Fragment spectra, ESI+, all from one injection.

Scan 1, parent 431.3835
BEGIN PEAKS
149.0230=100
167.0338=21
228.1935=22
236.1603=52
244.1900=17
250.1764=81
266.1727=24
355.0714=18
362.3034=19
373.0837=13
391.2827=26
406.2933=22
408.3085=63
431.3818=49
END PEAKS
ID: No annotation. RT = 3.1 min

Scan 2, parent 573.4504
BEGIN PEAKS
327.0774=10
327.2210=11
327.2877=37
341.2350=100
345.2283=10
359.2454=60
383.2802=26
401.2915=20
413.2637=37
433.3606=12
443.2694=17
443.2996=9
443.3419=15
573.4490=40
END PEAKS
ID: Unknown. RT = 3.2 min

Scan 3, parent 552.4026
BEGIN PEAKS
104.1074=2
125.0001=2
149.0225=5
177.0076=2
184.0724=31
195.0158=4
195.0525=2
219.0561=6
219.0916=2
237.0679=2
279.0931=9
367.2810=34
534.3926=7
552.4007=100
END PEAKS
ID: lysophosphatidylcholine; LPC 20:0; C28H58NO7P; [M+H]+. The spectrum gives chain length, not branching or attachment site. RT = 3.5 min.
Fragment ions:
  104.1074: C5H14NO+
  125.0001: C2H6O4P+
  149.0225: C8H5O3+
  184.0724: C5H15NO4P+
  534.3926: C28H57NO6P+
  552.4007: C28H59NO7P+ precursor

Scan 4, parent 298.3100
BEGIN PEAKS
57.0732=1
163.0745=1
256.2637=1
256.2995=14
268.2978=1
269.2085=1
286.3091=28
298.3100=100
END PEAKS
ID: Ion formula C19H40NO+; adduct and structure open. Class: Carboxylic acids and derivatives. RT = 3.8 min.
Fragment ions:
  256.2995: C17H38N+
  268.2978: C18H38N+
  298.3100: C19H40NO+ precursor

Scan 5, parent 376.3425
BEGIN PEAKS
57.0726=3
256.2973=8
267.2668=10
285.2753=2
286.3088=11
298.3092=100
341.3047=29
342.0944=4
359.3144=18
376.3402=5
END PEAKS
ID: Ion formula C21H46NO4+; adduct and structure open. Class: Glycerolipids. RT = 3.8 min.
Fragment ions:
  267.2668: C18H35O+
  286.3088: C18H40NO+
  298.3092: C19H40NO+
  341.3047: C21H41O3+
  359.3144: C21H43O4+
  376.3402: C21H46NO4+ precursor

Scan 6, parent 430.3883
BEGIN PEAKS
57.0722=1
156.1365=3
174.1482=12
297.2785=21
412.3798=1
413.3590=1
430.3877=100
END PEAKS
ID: Ion formula C25H52NO4+; adduct and structure open. Class: Fatty Acyls. RT = 4.1 min.
Fragment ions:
  174.1482: C9H20NO2+
  297.2785: C19H37O2+
  412.3798: C25H50NO3+
  430.3877: C25H52NO4+ precursor

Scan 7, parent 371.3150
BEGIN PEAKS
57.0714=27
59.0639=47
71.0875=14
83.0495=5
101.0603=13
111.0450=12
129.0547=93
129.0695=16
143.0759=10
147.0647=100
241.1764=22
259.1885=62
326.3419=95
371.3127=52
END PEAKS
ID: Likely formula C22H42O4 ([M+H]+, ion C22H43O4+). Class: Fatty Acyls. RT = 4.2 min.
Structure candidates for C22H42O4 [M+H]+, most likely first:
  Di(2-ethylhexyl) adipate, CCCCC(CC)COC(=O)CCCCC(=O)OCC(CC)CCCC, p=0.30
  Dioctyl adipate, CCCCCCCCOC(=O)CCCCC(=O)OCCCCCCCC, p=0.11
  none of these, p=0.59
Fragment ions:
  83.0495: C5H7O+
  101.0603: C5H9O2+
  111.0450: C6H7O2+
  129.0547: C6H9O3+
  129.0695: C10H9+
  147.0647: C6H11O4+
  259.1885: C14H27O4+
  371.3127: C22H43O4+ precursor

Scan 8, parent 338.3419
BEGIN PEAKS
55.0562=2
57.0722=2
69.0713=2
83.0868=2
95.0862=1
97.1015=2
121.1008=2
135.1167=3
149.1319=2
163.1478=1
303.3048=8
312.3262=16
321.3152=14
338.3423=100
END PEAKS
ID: Likely formula C22H43NO ([M+H]+, ion C22H44NO+). Class: Fatty Acyls. RT = 4.5 min.
Fragment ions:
  95.0862: C7H11+
  97.1015: C7H13+
  121.1008: C9H13+
  135.1167: C10H15+
  149.1319: C11H17+
  163.1478: C12H19+
  303.3048: C22H39+
  312.3262: C20H42NO+
  321.3152: C22H41O+
  338.3423: C22H44NO+ precursor

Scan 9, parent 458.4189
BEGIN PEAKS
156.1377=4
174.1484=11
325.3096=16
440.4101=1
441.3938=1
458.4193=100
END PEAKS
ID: Likely formula C27H55NO4 ([M+H]+, ion C27H56NO4+). Class: Fatty Acyls. RT = 5.2 min.
Structure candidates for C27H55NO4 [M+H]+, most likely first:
  CCCCCCCCCCCCCCCCCC(=O)OC(C)CN(CC(C)O)CC(C)O (in silico), p=0.10
  none of these, p=0.90
Fragment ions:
  156.1377: C9H18NO+
  174.1484: C9H20NO2+
  325.3096: C21H41O2+
  440.4101: C27H54NO3+
  441.3938: C27H53O4+
  458.4193: C27H56NO4+ precursor

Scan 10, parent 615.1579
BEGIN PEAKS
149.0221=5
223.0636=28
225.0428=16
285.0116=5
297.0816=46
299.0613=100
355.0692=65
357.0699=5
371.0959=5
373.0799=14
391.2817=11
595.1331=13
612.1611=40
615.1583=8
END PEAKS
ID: No annotation. RT = 5.3 min

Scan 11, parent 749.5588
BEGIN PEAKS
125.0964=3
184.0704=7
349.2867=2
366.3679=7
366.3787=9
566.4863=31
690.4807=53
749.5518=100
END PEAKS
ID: Likely formula C41H79N2O6P ([M+Na]+, ion C41H79N2NaO6P+). Class: Sphingolipids. RT = 5.7 min.
Fragment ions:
  125.0964: C8H13O+
  690.4807: C38H70NNaO6P+
  749.5518: C41H79N2NaO6P+ precursor

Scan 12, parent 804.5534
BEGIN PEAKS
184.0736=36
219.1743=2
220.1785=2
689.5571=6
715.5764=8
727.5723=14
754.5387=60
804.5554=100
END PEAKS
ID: Fragments are those of a phosphatidylcholine. Mass fits PC 38:7, C46H78NO8P, as [M+H]+. RT = 5.9 min.
Fragment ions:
  184.0736: C5H15NO4P+
  754.5387: C42H77NO8P+
  804.5554: C46H79NO8P+ precursor

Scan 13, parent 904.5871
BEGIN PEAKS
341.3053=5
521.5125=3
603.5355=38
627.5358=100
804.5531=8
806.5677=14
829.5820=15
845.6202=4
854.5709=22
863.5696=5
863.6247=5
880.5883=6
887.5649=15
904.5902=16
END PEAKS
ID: Ion formula C47H87NO13P+; adduct and structure open. Class: Glycerophospholipids. RT = 5.9 min.
Fragment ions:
  341.3053: C21H41O3+
  603.5355: C39H71O4+
  627.5358: C41H71O4+
  806.5677: C46H81NO8P+
  854.5709: C43H85NO13P+
  863.5696: C45H84O13P+
  887.5649: C47H84O13P+
  904.5902: C47H87NO13P+ precursor

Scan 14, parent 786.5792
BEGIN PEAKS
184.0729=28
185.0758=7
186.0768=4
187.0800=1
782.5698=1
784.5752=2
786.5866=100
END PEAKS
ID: Unknown. RT = 6.4 min

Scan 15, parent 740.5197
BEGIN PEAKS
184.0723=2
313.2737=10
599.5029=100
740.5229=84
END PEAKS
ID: Ion formula C41H75NO8P+; adduct and structure open. Class: Glycerophospholipids. RT = 6.5 min.
Fragment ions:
  313.2737: C19H37O3+
  599.5029: C39H67O4+
  740.5229: C41H75NO8P+ precursor

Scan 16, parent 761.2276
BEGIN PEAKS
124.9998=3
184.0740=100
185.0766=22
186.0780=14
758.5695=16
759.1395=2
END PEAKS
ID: Not annotated. RT = 6.5 min

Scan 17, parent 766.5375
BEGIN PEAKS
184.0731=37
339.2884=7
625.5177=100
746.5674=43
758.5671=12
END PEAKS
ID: Ion formula C43H77NO8P+; adduct and structure open. Class: Glycerophospholipids. RT = 6.6 min.
Fragment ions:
  184.0731: C5H15NO4P+
  339.2884: C21H39O3+
  625.5177: C41H69O4+

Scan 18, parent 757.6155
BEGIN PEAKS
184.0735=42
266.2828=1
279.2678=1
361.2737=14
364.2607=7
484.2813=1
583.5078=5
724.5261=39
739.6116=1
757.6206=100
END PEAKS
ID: Likely formula C43H85N2O6P ([M+H]+, ion C43H86N2O6P+). Class: Sphingolipids. RT = 6.7 min.
Fragment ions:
  184.0735: C5H15NO4P+
  361.2737: C23H37O3+
  757.6206: C43H86N2O6P+ precursor

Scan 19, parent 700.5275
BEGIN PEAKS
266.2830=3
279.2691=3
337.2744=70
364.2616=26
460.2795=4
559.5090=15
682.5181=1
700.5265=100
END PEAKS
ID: Ion formula C39H75NO7P+; adduct and structure open. Class: Glycerophospholipids. RT = 6.9 min.
Fragment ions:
  266.2830: C18H36N+
  279.2691: C19H35O+
  337.2744: C21H37O3+
  460.2795: C23H43NO6P+
  559.5090: C37H67O3+
  700.5265: C39H75NO7P+ precursor

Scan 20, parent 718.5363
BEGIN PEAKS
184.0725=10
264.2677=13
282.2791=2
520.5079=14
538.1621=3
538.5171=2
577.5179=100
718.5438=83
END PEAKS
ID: Level 4: C39H77NO8P+. RT = 6.9 min.
Fragment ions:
  184.0725: C5H15NO4P+
  264.2677: C18H34N+
  520.5079: C34H66NO2+
  577.5179: C37H69O4+
  718.5438: C39H77NO8P+ precursor

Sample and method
Study design: Human plasma lipidomics after dietary interventions: a saturated versus monounsaturated fat diet for 4 weeks, or overfeeding for 2 weeks. Runs are mostly individual plasma samples plus reference pooled samples.
Run details: run type: pooled QC
Data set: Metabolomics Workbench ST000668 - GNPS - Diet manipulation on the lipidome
